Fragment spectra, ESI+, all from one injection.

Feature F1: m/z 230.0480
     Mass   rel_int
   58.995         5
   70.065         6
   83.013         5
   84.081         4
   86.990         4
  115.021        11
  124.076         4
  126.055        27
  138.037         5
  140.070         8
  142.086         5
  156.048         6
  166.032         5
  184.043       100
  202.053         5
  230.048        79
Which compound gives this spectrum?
C9H12NO4S+; most likely C9H11NO4S as [M+H]+. No structure assigned. Likely class: Carboxylic acids and derivatives. Eluted at 0.6 min.
Assigned peaks: 58.995 C2H3S+ | 70.065 C4H8N+ | 83.013 C4H3O2+ | 84.081 C5H10N+ | 115.021 C5H7OS+ | 124.076 C7H10NO+ | 126.055 C6H8NO2+ | 138.037 C7H8NS+ | 140.070 C7H10NO2+ | 142.086 C7H12NO2+ | 156.048 C7H10NOS+ | 166.032 C8H8NOS+ | 184.043 C8H10NO2S+ | 202.053 C8H12NO3S+ | 230.048 precursor
Candidates for C9H11NO4S [M+H]+, with the chance of each: 0.07 CC1=C(C)C(=O)N(C(CS)C(=O)O)C1=O (in silico) | 0.05 CC1=C(O)C(=O)C2(C)SCC(C(=O)O)N12 | 0.88 not listed

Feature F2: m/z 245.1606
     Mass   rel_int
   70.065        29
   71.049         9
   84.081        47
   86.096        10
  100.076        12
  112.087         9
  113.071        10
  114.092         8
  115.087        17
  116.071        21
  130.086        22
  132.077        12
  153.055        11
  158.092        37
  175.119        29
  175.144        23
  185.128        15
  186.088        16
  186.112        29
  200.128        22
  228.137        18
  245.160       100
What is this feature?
C10H21N4O3+; most likely C10H20N4O3 as [M+H]+. No structure assigned. Likely class: Carboxylic acids and derivatives. Eluted at 0.4 min.
Assigned peaks: 70.065 C4H8N+ | 71.049 C4H7O+ | 84.081 C5H10N+ | 86.096 C5H12N+ | 100.076 C5H10NO+ | 112.087 C5H10N3+ | 113.071 C5H9N2O+ | 114.092 C6H12NO+ | 115.087 C5H11N2O+ | 116.071 C5H10NO2+ | 130.086 C6H12NO2+ | 132.077 C4H10N3O2+ | 158.092 C6H12N3O2+ | 175.119 C6H15N4O2+ | 175.144 C8H19N2O2+ | 185.128 C9H17N2O2+ | 186.088 C7H12N3O3+ | 186.112 C9H16NO3+ | 245.160 precursor

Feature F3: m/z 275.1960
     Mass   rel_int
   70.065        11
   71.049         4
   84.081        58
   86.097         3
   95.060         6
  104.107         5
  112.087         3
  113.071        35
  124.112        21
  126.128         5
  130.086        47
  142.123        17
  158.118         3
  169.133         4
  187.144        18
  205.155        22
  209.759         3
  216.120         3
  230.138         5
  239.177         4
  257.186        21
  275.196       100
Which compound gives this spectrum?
C13H27N2O4+; most likely C13H26N2O4 as [M+H]+. No structure assigned. Likely class: Carboxylic acids and derivatives. Eluted at 0.5 min.
Assigned peaks: 70.065 C4H8N+ | 71.049 C4H7O+ | 84.081 C5H10N+ | 86.097 C5H12N+ | 95.060 C5H7N2+ | 104.107 C5H14NO+ | 113.071 C5H9N2O+ | 124.112 C8H14N+ | 126.128 C8H16N+ | 130.086 C6H12NO2+ | 142.123 C8H16NO+ | 158.118 C8H16NO2+ | 169.133 C9H17N2O+ | 187.144 C9H19N2O2+ | 205.155 C9H21N2O3+ | 230.138 C11H20NO4+ | 257.186 C13H25N2O3+ | 275.196 precursor

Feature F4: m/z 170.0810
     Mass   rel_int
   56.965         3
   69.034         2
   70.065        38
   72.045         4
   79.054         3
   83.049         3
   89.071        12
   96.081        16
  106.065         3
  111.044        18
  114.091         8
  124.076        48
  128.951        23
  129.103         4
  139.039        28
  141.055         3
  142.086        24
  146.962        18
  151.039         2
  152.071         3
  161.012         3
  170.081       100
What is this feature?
Best ion formula, uncertain: C8H12NO3+. Eluted at 0.6 min.
Assigned peaks: 69.034 C4H5O+ | 70.065 C4H8N+ | 72.045 C3H6NO+ | 79.054 C6H7+ | 83.049 C5H7O+ | 96.081 C6H10N+ | 106.065 C7H8N+ | 111.044 C6H7O2+ | 114.091 C6H12NO+ | 124.076 C7H10NO+ | 139.039 C7H7O3+ | 141.055 C7H9O3+ | 142.086 C7H12NO2+ | 152.071 C8H10NO2+ | 170.081 precursor

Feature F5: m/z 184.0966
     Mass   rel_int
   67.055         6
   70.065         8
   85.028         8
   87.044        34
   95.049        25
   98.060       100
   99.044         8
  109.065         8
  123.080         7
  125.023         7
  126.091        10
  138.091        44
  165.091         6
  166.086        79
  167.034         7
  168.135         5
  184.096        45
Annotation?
The ion is C9H14NO3+. Eluted at 0.7 min.
Assigned peaks: 67.055 C5H7+ | 70.065 C4H8N+ | 85.028 C4H5O2+ | 87.044 C4H7O2+ | 95.049 C6H7O+ | 98.060 C5H8NO+ | 99.044 C5H7O2+ | 109.065 C7H9O+ | 123.080 C8H11O+ | 125.023 C6H5O3+ | 126.091 C7H12NO+ | 138.091 C8H12NO+ | 166.086 C9H12NO2+ | 184.096 precursor
Candidates for C9H13NO3 [M+H]+, with the chance of each: 0.11 4-(pent-4-ynoylamino)butanoic acid, C#CCCC(=O)NCCCC(=O)O | 0.89 not listed

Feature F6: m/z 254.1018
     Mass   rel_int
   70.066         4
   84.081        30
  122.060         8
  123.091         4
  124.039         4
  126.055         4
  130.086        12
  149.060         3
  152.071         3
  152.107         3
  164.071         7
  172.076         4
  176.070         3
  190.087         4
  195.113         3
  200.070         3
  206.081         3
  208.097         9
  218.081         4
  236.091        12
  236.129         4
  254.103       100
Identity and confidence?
The ion is C12H16NO5+. Eluted at 0.4 min.
Assigned peaks: 70.066 C4H8N+ | 84.081 C5H10N+ | 122.060 C7H8NO+ | 124.039 C6H6NO2+ | 126.055 C6H8NO2+ | 130.086 C6H12NO2+ | 149.060 C9H9O2+ | 152.071 C8H10NO2+ | 152.107 C9H14NO+ | 164.071 C9H10NO2+ | 172.076 C11H10NO+ | 176.070 C10H10NO2+ | 190.087 C11H12NO2+ | 200.070 C12H10NO2+ | 206.081 C11H12NO3+ | 208.097 C11H14NO3+ | 218.081 C12H12NO3+ | 236.091 C12H14NO4+ | 254.103 precursor

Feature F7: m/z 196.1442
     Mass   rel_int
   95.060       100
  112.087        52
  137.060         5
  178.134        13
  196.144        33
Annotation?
C10H18N3O+; most likely C10H17N3O as [M+H]+. No structure assigned. Likely class: Fatty Acyls. Eluted at 0.6 min.
Assigned peaks: 95.060 C5H7N2+ | 112.087 C5H10N3+ | 178.134 C10H16N3+ | 196.144 precursor

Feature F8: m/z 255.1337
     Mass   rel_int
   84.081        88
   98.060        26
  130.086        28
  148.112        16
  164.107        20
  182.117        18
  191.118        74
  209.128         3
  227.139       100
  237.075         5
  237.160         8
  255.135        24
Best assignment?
The ion is C12H19N2O4+. Likely class: Carboxylic acids and derivatives. Eluted at 0.6 min.
Assigned peaks: 84.081 C5H10N+ | 98.060 C5H8NO+ | 130.086 C6H12NO2+ | 148.112 C10H14N+ | 164.107 C10H14NO+ | 182.117 C10H16NO2+ | 191.118 C11H15N2O+ | 227.139 C11H19N2O3+ | 255.135 precursor

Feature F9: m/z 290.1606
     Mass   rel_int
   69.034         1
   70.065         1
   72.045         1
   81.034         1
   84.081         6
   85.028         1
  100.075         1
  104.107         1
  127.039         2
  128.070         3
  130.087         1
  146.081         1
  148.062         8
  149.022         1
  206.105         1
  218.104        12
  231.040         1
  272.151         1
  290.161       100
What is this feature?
Best ion formula, uncertain: C14H20N5O2+. Eluted at 0.5 min.
Assigned peaks: 69.034 C4H5O+ | 70.065 C4H8N+ | 72.045 C3H6NO+ | 81.034 C5H5O+ | 84.081 C5H10N+ | 85.028 C4H5O2+ | 100.075 C5H10NO+ | 104.107 C5H14NO+ | 128.070 C6H10NO2+ | 130.087 C6H12NO2+ | 148.062 C6H6N5+ | 206.105 C11H14N2O2+• | 218.104 C10H12N5O+ | 272.151 C14H18N5O+ | 290.161 precursor

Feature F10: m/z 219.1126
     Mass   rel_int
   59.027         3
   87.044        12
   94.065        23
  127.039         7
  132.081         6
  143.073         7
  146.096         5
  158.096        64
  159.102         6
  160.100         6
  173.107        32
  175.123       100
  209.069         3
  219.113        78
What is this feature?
The ion is C12H15N2O2+. Eluted at 0.6 min.
Assigned peaks: 87.044 C4H7O2+ | 94.065 C6H8N+ | 132.081 C9H10N+ | 146.096 C10H12N+ | 158.096 C11H12N+ | 173.107 C11H13N2+ | 175.123 C11H15N2+ | 219.113 precursor

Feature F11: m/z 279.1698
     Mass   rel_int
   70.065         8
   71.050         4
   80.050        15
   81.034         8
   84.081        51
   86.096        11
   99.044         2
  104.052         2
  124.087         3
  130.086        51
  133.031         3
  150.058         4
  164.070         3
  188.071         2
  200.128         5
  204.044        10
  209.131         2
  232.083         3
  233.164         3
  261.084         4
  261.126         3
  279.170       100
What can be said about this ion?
C15H23N2O3+; most likely C15H23N2O3 as [M]+. No structure assigned. Likely class: Carboxylic acids and derivatives. Eluted at 0.5 min.
Assigned peaks: 70.065 C4H8N+ | 71.050 C4H7O+ | 80.050 C5H6N+ | 81.034 C5H5O+ | 84.081 C5H10N+ | 86.096 C5H12N+ | 99.044 C5H7O2+ | 130.086 C6H12NO2+ | 164.070 C9H10NO2+ | 200.128 C10H18NO3+ | 233.164 C14H21N2O+ | 279.170 precursor
Candidates for C15H23N2O3 [M]+, with the chance of each: 0.21 CCCC(=O)NC(CCCC[n+]1ccccc1)C(=O)O (in silico) | 0.79 not listed

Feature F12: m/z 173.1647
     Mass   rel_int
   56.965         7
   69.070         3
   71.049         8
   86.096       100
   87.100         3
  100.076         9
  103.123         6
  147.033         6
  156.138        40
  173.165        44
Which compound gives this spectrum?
C9H21N2O+; most likely C9H20N2O as [M+H]+. No structure assigned. Likely class: Carboximidic acids and derivatives. Eluted at 0.5 min.
Assigned peaks: 71.049 C4H7O+ | 86.096 C5H12N+ | 100.076 C5H10NO+ | 103.123 C5H15N2+ | 156.138 C9H18NO+ | 173.165 precursor
Candidates for C9H20N2O [M+H]+, with the chance of each: 0.11 N-(5-aminopentyl)butanamide, CCCC(=O)NCCCCCN (in silico) | 0.05 N-(5-aminopentyl)-2-methylpropanamide, CC(C)C(=O)NCCCCCN | 0.84 not listed

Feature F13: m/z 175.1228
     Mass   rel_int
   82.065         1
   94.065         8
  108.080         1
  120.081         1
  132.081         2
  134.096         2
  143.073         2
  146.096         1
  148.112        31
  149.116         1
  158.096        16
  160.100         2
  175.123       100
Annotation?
The ion is C11H15N2+. May be an in-source fragment. Eluted at 0.7 min.
Assigned peaks: 94.065 C6H8N+ | 120.081 C8H10N+ | 132.081 C9H10N+ | 134.096 C9H12N+ | 146.096 C10H12N+ | 148.112 C10H14N+ | 158.096 C11H12N+ | 175.123 precursor

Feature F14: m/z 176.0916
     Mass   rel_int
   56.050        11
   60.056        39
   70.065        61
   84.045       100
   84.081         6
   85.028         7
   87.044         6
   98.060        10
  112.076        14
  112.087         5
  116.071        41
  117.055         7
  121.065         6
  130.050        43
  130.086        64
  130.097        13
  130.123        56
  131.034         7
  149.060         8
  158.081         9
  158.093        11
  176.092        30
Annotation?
C7H14NO4+; most likely C7H13NO4 as [M+H]+. No structure assigned. Likely class: Carboxylic acids and derivatives. Eluted at 0.4 min.
Assigned peaks: 56.050 C3H6N+ | 70.065 C4H8N+ | 84.045 C4H6NO+ | 84.081 C5H10N+ | 85.028 C4H5O2+ | 87.044 C4H7O2+ | 98.060 C5H8NO+ | 112.076 C6H10NO+ | 116.071 C5H10NO2+ | 117.055 C5H9O3+ | 130.050 C5H8NO3+ | 130.086 C6H12NO2+ | 131.034 C5H7O4+ | 158.081 C7H12NO3+ | 176.092 precursor
Candidates for C7H13NO4 [M+H]+, with the chance of each: 0.48 Poly(gamma-ethyl L-glutamate), CCOC(=O)CCC(N)C(=O)O | 0.52 not listed

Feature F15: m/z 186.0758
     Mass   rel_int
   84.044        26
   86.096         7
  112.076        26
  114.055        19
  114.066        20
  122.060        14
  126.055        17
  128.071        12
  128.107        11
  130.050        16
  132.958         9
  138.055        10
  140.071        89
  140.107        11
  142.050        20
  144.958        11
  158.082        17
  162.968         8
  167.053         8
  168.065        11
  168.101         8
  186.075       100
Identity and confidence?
The ion is C8H12NO4+. Eluted at 0.4 min.
Assigned peaks: 84.044 C4H6NO+ | 86.096 C5H12N+ | 112.076 C6H10NO+ | 114.055 C5H8NO2+ | 122.060 C7H8NO+ | 126.055 C6H8NO2+ | 128.071 C6H10NO2+ | 130.050 C5H8NO3+ | 138.055 C7H8NO2+ | 140.071 C7H10NO2+ | 142.050 C6H8NO3+ | 158.082 C7H12NO3+ | 168.065 C8H10NO3+ | 186.075 precursor

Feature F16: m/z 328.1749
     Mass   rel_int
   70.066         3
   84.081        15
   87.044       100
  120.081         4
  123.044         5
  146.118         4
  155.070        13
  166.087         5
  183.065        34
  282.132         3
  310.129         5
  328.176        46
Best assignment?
The ion is C16H26NO6+. Eluted at 0.5 min.
Assigned peaks: 84.081 C5H10N+ | 87.044 C4H7O2+ | 123.044 C7H7O2+ | 155.070 C8H11O3+ | 166.087 C9H12NO2+ | 183.065 C9H11O4+ | 328.176 precursor

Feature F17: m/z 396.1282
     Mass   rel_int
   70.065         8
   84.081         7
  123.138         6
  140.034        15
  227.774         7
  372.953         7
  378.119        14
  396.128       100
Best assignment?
Formula only (level 4): ion C18H22NO9+; adduct uncertain. Eluted at 0.5 min.
Assigned peaks: 70.065 C4H8N+ | 84.081 C5H10N+ | 140.034 C6H6NO3+ | 378.119 C18H20NO8+ | 396.128 precursor

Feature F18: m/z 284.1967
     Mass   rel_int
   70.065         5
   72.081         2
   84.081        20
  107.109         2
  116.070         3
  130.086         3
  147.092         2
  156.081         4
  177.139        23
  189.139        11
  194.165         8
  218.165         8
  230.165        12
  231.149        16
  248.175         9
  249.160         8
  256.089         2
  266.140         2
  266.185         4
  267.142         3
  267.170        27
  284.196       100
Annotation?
Best ion formula, uncertain: C14H26N3O3+. Eluted at 0.5 min.
Assigned peaks: 70.065 C4H8N+ | 72.081 C4H10N+ | 84.081 C5H10N+ | 116.070 C5H10NO2+ | 130.086 C6H12NO2+ | 147.092 C9H11N2+ | 156.081 C11H10N+ | 177.139 C11H17N2+ | 189.139 C12H17N2+ | 194.165 C11H20N3+ | 218.165 C13H20N3+ | 230.165 C14H20N3+ | 231.149 C14H19N2O+ | 248.175 C14H22N3O+ | 249.160 C14H21N2O2+ | 266.185 C14H24N3O2+ | 267.170 C14H23N2O3+ | 284.196 precursor

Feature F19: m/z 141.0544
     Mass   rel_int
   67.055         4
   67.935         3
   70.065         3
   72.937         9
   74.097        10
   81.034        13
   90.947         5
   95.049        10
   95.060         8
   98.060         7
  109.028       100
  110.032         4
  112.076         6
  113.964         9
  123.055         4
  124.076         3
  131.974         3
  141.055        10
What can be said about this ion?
C7H9O3+; most likely C7H8O3 as [M+H]+. No structure assigned. Eluted at 0.5 min.
Assigned peaks: 67.055 C5H7+ | 81.034 C5H5O+ | 95.049 C6H7O+ | 109.028 C6H5O2+ | 141.055 precursor
Candidates for C7H8O3 [M+H]+, with the chance of each: 0.27 2-Methoxyhydroquinone, COc1cc(O)ccc1O | 0.05 3-Methoxycatechol, COc1cccc(O)c1O | 0.05 4-methoxybenzene-1,3-diol, COc1ccc(O)cc1O | 0.04 2-methoxyresorcinol, COc1c(O)cccc1O | 0.04 methyl (2E,4E)-6-oxohexa-2,4-dienoate, COC(=O)C=CC=CC=O | 0.55 not listed

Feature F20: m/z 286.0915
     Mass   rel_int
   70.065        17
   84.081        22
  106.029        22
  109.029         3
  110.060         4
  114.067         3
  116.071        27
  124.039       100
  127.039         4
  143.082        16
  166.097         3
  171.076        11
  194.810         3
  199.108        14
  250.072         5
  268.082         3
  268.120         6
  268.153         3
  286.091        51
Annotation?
C12H16NO7+; most likely C12H15NO7 as [M+H]+. No structure assigned. Eluted at 0.4 min.
Assigned peaks: 70.065 C4H8N+ | 84.081 C5H10N+ | 106.029 C6H4NO+ | 110.060 C6H8NO+ | 116.071 C5H10NO2+ | 124.039 C6H6NO2+ | 286.091 precursor

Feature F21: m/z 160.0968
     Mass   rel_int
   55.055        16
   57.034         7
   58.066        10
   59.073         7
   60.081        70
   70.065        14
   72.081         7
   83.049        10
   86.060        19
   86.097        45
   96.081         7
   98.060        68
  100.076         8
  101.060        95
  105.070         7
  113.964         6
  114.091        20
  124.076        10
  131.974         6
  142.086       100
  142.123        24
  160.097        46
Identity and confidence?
C7H14NO3+; most likely C7H13NO3 as [M+H]+. No structure assigned. Eluted at 0.4 min.
Assigned peaks: 55.055 C4H7+ | 57.034 C3H5O+ | 58.066 C3H8N+ | 60.081 C3H10N+ | 70.065 C4H8N+ | 72.081 C4H10N+ | 83.049 C5H7O+ | 86.060 C4H8NO+ | 86.097 C5H12N+ | 96.081 C6H10N+ | 98.060 C5H8NO+ | 100.076 C5H10NO+ | 101.060 C5H9O2+ | 114.091 C6H12NO+ | 124.076 C7H10NO+ | 142.086 C7H12NO2+ | 160.097 precursor
Candidates for C7H13NO3 [M+H]+, with the chance of each: 0.28 C2:0 N-Acyl 5-aminovaleric acid, CC(=O)NCCCCC(=O)O | 0.03 1-(2,3-dihydroxypropyl)pyrrolidin-2-one, O=C1CCCN1CC(O)CO (in silico) | 0.69 not listed

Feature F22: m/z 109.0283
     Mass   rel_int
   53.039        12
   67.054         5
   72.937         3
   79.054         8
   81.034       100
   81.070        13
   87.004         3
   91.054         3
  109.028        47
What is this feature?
The ion is C6H5O2+. Eluted at 0.5 min.
Assigned peaks: 53.039 C4H5+ | 81.034 C5H5O+ | 109.028 precursor
Candidates, with the chance of each: 0.27 1,4-benzoquinone, O=C1C=CC(=O)C=C1 as [M+H]+ | 0.10 5-Hydroxymethyl-2-furancarboxaldehyde, O=Cc1ccc(CO)o1 as [M+H-H2O]+ | 0.06 1,2-Benzoquinone, O=C1C=CC=CC1=O as [M+H]+ | 0.57 not listed

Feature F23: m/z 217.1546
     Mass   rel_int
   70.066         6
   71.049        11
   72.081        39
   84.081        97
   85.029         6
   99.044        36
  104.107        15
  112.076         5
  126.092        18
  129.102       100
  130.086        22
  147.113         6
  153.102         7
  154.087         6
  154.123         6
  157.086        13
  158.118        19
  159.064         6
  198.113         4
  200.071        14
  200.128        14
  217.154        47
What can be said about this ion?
C10H21N2O3+; most likely C10H20N2O3 as [M+H]+. No structure assigned. Likely class: Carboxylic acids and derivatives. Eluted at 0.4 min.
Assigned peaks: 70.066 C4H8N+ | 71.049 C4H7O+ | 72.081 C4H10N+ | 84.081 C5H10N+ | 85.029 C4H5O2+ | 99.044 C5H7O2+ | 104.107 C5H14NO+ | 112.076 C6H10NO+ | 126.092 C7H12NO+ | 129.102 C6H13N2O+ | 130.086 C6H12NO2+ | 147.113 C6H15N2O2+ | 153.102 C8H13N2O+ | 154.087 C8H12NO2+ | 154.123 C9H16NO+ | 157.086 C8H13O3+ | 158.118 C8H16NO2+ | 200.128 C10H18NO3+ | 217.154 precursor
Candidates for C10H20N2O3 [M+H]+, with the chance of each: 0.15 ethyl (2S)-2-acetamido-6-aminohexanoate, CCOC(=O)C(CCCCN)NC(C)=O | 0.04 Lys-C4:0, CCCC(=O)NC(CCCCN)C(=O)O | 0.81 not listed

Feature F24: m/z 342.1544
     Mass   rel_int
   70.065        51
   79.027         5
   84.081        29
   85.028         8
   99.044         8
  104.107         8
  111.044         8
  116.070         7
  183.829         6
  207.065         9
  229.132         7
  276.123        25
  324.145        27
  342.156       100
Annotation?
C16H24NO7+ fits the precursor and fragments; [M+H]+ of C16H23NO7. Structure not assigned. Eluted at 0.4 min.
Assigned peaks: 70.065 C4H8N+ | 84.081 C5H10N+ | 85.028 C4H5O2+ | 99.044 C5H7O2+ | 104.107 C5H14NO+ | 111.044 C6H7O2+ | 116.070 C5H10NO2+ | 207.065 C11H11O4+ | 276.123 C15H18NO4+ | 324.145 C16H22NO6+ | 342.156 precursor

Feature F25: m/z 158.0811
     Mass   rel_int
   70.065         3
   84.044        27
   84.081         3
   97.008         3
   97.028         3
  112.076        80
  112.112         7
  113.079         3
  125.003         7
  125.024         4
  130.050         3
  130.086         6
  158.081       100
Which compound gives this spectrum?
The ion is C7H12NO3+. Likely class: Carboxylic acids and derivatives. Eluted at 0.5 min.
Assigned peaks: 84.044 C4H6NO+ | 97.028 C5H5O2+ | 112.076 C6H10NO+ | 130.086 C6H12NO2+ | 158.081 precursor
Candidates, with the chance of each: 0.10 2-(ethylamino)pentanedioic acid, CCNC(CCC(=O)O)C(=O)O as [M+H-H2O]+ | 0.06 1-ethyl-5-oxopyrrolidine-2-carboxylic acid, CCN1C(=O)CCC1C(=O)O as [M+H]+ | 0.84 not listed

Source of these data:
Species: Homo sapiens
Instrument: Q Exactive
Treatment: sleep restriction/sleep loss
Time: visit 2
Method: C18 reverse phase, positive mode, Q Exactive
Material: stool
Extract: ethanol-water (9:1)
Title: ONR Primary - Stool
